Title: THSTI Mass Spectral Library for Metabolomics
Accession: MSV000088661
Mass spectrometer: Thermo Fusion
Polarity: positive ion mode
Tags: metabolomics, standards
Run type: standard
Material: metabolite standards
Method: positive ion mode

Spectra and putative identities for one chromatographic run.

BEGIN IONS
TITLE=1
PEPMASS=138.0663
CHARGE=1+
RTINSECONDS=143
54.059 53
64.033 58
69.045 202 C3H5N2+ (loss of C3H3NO)
82.073 73
84.998 68
88.964 59
96.044 106 C5H6NO+ (loss of CH2N2)
96.055 143 C4H6N3+ (loss of C2H2O)
97.040 382 C4H5N2O+ (loss of C2H3N)
138.066 999 C6H8N3O+ (precursor)
END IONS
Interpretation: Ion formula C6H8N3O+; adduct and structure open.

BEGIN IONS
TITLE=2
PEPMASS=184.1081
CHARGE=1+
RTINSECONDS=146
69.909 41
74.965 45
81.045 891 C4H5N2+ (loss of C4H9NO2)
83.060 105 C4H7N2+ (loss of C4H7NO2)
95.060 294 C5H7N2+ (loss of C3H7NO2)
107.060 63 C6H7N2+ (loss of C2H7NO2)
108.068 60
108.136 42
109.076 263 C6H9N2+ (loss of C2H5NO2)
125.071 43 C6H9N2O+ (loss of C2H5NO)
157.199 43
166.097 999 C8H12N3O+ (loss of H2O)
184.107 267 C8H14N3O2+ (precursor)
END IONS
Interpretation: Ion C8H14N3O2+, likely [M+H]+ of C8H13N3O2; structure open.
Structure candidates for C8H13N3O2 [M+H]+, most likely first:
  N-[(2S)-1-hydroxy-3-(1H-imidazol-5-yl)propan-2-yl]acetamide, CC(=O)NC(CO)Cc1c[nH]cn1 (in silico) 0.21
  not listed 0.79

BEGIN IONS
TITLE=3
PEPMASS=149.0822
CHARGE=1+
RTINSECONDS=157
55.067 52
62.055 74
80.049 73 C5H6N+ (loss of C2H3N3)
81.045 217 C4H5N2+ (loss of C3H4N2)
107.060 168 C6H7N2+ (loss of CH2N2)
108.055 66 C5H6N3+ (loss of C2H3N)
122.071 237 C6H8N3+ (loss of HCN)
149.082 999 C7H9N4+ (precursor)
END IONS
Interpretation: Ion formula C7H9N4+; adduct and structure open.

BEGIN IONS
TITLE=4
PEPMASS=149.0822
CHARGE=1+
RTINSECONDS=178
71.013 50
80.049 61 C5H6N+ (loss of C2H3N3)
81.045 317 C4H5N2+ (loss of C3H4N2)
83.867 54
107.060 144 C6H7N2+ (loss of CH2N2)
122.071 217 C6H8N3+ (loss of HCN)
134.836 53
149.082 999 C7H9N4+ (precursor)
END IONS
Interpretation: Ion formula C7H9N4+; adduct and structure open.

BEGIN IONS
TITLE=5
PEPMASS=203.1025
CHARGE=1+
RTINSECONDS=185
84.044 133 C4H6NO+ (loss of C4H9NO3)
95.060 499 C5H7N2+ (loss of C3H8O4)
96.068 607
97.076 147 C5H9N2+ (loss of C3H6O4)
109.076 439 C6H9N2+ (loss of C2H6O4)
120.966 41
121.076 80 C7H9N2+ (loss of CH6O4)
123.055 170 C6H7N2O+ (loss of C2H8O3)
125.071 999 C6H9N2O+ (loss of C2H6O3)
137.070 160 C7H9N2O+ (loss of CH6O3)
139.086 117 C7H11N2O+ (loss of CH2O2 + H2O)
155.081 588 C7H11N2O2+ (loss of CH4O2)
162.077 337 C6H12NO4+ (loss of C2H3N)
167.081 818 C8H11N2O2+ (loss of 2 H2O)
185.092 251 C8H13N2O3+ (loss of H2O)
END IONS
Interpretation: Ion formula C8H15N2O4+; adduct and structure open.

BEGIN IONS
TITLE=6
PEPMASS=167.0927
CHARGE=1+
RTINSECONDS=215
81.045 999 C4H5N2+ (loss of C3H6N2O)
122.071 370 C6H8N3+ (loss of CH3NO)
139.097 330 C6H11N4+ (loss of CO)
150.066 47 C7H8N3O+ (loss of NH3)
167.092 430 C7H11N4O+ (precursor)
END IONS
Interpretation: Ion formula C7H11N4O+; adduct and structure open. Likely class: Diazines.

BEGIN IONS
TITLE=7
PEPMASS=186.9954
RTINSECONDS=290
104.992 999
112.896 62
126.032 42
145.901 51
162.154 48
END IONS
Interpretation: No confident match or formula.

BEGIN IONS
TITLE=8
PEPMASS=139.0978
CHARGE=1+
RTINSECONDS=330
62.008 52
66.978 52
81.045 999 C4H5N2+ (loss of C2H6N2)
93.045 81 C5H5N2+ (loss of CH6N2)
121.039 126
122.071 275 C6H8N3+ (loss of NH3)
139.098 357 C6H11N4+ (precursor)
END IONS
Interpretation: Ion formula C6H11N4+; adduct and structure open.

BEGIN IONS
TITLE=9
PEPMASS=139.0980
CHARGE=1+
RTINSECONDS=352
81.045 999 C4H5N2+ (loss of C2H6N2)
121.039 175
122.071 275 C6H8N3+ (loss of NH3)
139.098 306 C6H11N4+ (precursor)
END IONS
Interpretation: Ion formula C6H11N4+; adduct and structure open.

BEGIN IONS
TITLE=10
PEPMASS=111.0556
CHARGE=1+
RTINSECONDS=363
70.065 54
81.045 190 C4H5N2+ (loss of CH2O)
82.053 999
83.060 596 C4H7N2+ (loss of CO)
111.055 791 C5H7N2O+ (precursor)
END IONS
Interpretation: Ion C5H7N2O+, likely [M+H]+ of C5H6N2O; structure open.
Structure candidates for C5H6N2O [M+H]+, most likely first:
  Imidazole-4-acetaldehyde, O=CCc1c[nH]cn1 0.49
  not listed 0.51

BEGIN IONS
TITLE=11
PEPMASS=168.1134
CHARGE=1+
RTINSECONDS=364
81.045 999 C4H5N2+ (loss of C4H9NO)
82.052 54
95.060 251 C5H7N2+ (loss of C3H7NO)
101.946 52
102.042 51
107.060 83 C6H7N2+ (loss of C2H7NO)
115.934 47
120.044 58
124.087 401 C6H10N3+ (loss of C2H4O)
168.113 120 C8H14N3O+ (precursor)
END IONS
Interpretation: Ion formula C8H14N3O+; adduct and structure open.

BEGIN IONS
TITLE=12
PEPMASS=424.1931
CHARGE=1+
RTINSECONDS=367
84.044 314 C4H6NO+
125.071 56 C6H9N2O+
126.055 999 C6H8NO2+
138.055 158 C7H8NO2+
168.065 72 C8H10NO3+
186.076 114 C8H12NO4+
204.086 406 C8H14NO5+
221.113 58 C8H17N2O5+
END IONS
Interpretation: Ion C16H30N3O10+, likely [M+H]+ of C16H29N3O10; structure open. Likely class: Organooxygen compounds.

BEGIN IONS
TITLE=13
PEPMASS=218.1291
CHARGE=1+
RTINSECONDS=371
69.884 51
78.955 54
81.045 999 C4H5N2+ (loss of C8H11NO)
94.065 696 C6H8N+ (loss of C6H8N2O)
95.060 175 C5H7N2+ (loss of C7H9NO)
107.060 163 C6H7N2+ (loss of C6H9NO)
125.071 316 C6H9N2O+ (loss of C6H7N)
126.110 53
136.940 169
161.031 54
200.118 116 C12H14N3+ (loss of H2O)
201.975 52
218.128 480 C12H16N3O+ (precursor)
END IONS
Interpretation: Ion formula C12H16N3O+; adduct and structure open.

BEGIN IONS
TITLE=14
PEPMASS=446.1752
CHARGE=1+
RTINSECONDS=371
112.895 72
144.927 66
160.901 61
206.089 999 C8H13N3NaO2+
326.131 604 C12H21N3NaO6+ (loss of C4H8O4)
446.173 651 C16H29N3NaO10+ (precursor)
END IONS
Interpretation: Ion C16H29N3NaO10+, likely [M+Na]+ of C16H29N3O10; structure open. Likely class: Organooxygen compounds. Another ion of the same compound would help confirm this.

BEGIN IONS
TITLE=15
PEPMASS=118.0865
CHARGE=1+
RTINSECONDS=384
82.065 47 C5H8N+ (loss of 2 H2O)
83.049 121 C5H7O+ (loss of H2O + NH3)
100.076 302 C5H10NO+ (loss of H2O)
101.060 999 C5H9O2+ (loss of NH3)
118.086 117 C5H12NO2+ (precursor)
END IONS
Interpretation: Ion formula C5H12NO2+; adduct and structure open.

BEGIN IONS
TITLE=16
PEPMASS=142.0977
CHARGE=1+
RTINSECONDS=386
81.045 999 C4H5N2+ (piece *Cc1cnc[nH]1)
83.060 103 C4H7N2+ (piece *Cc1cnc[nH]1)
95.060 320 C5H7N2+ (loss of CH5NO)
107.060 42 C6H7N2+ (loss of H2O + NH3)
124.087 503 C6H10N3+ (loss of H2O)
125.071 88 C6H9N2O+ (loss of NH3)
142.097 168 C6H12N3O+ (precursor)
END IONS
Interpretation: Histidinol, C6H11N3O, [M+H]+, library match (level 2). SMILES NC(CO)Cc1cnc[nH]1

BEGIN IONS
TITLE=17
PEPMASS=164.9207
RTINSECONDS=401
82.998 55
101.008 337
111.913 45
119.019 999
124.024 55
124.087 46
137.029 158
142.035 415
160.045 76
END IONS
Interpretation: Unassigned.

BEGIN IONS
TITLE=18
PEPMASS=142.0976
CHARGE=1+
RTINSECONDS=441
81.045 999 C4H5N2+ (piece *Cc1cnc[nH]1)
83.060 97 C4H7N2+ (piece *Cc1cnc[nH]1)
95.060 283 C5H7N2+ (loss of CH5NO)
124.087 495 C6H10N3+ (loss of H2O)
125.071 86 C6H9N2O+ (loss of NH3)
142.097 179 C6H12N3O+ (precursor)
END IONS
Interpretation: C6H11N3O, seen as [M+H]+. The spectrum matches Histidinol, NC(CO)Cc1cnc[nH]1 (MSI level 2).

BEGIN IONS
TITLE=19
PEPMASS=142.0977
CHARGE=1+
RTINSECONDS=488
81.045 999 C4H5N2+ (loss of C2H7NO)
83.060 77 C4H7N2+ (loss of C2H5NO)
95.060 339 C5H7N2+ (loss of CH5NO)
124.087 381 C6H10N3+ (loss of H2O)
125.070 73 C6H9N2O+ (loss of NH3)
142.097 161 C6H12N3O+ (precursor)
END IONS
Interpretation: Ion formula C6H12N3O+; adduct and structure open. Likely class: Organonitrogen compounds.

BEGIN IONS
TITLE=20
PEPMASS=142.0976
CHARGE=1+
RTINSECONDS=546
81.045 999 C4H5N2+ (loss of C2H7NO)
95.060 203 C5H7N2+ (loss of CH5NO)
113.040 55
123.011 60
124.087 486 C6H10N3+ (loss of H2O)
125.071 85 C6H9N2O+ (loss of NH3)
142.097 109 C6H12N3O+ (precursor)
END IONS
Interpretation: Ion formula C6H12N3O+; adduct and structure open. Likely class: Organonitrogen compounds.
